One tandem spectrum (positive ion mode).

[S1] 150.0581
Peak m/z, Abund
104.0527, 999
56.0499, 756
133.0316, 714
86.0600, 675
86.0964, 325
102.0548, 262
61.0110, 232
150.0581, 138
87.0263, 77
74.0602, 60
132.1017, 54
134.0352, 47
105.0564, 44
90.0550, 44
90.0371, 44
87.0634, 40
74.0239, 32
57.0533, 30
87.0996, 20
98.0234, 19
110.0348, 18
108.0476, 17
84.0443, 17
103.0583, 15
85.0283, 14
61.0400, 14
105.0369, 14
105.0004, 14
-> C5H11NO2S, [M+H]+: Methionine or an isomer (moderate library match). CSCCC(N)C(=O)O. Retention 0.4 min.

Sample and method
Sample origin: Rattus norvegicus
Mass spectrometer: Q Exactive
Preparation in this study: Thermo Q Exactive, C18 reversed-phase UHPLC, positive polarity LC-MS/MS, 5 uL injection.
Study design: Rat plasma and urine were profiled by untargeted LC-MS/MS to study gut microbiome metabolites that are cleared by renal organic anion transporters. The runs include plasma and urine samples from rats, blanks, standard mixes, resuspension solvent and wash runs.
Material: urine
Method: C18 RP-UHPLC, Q Exactive, positive mode
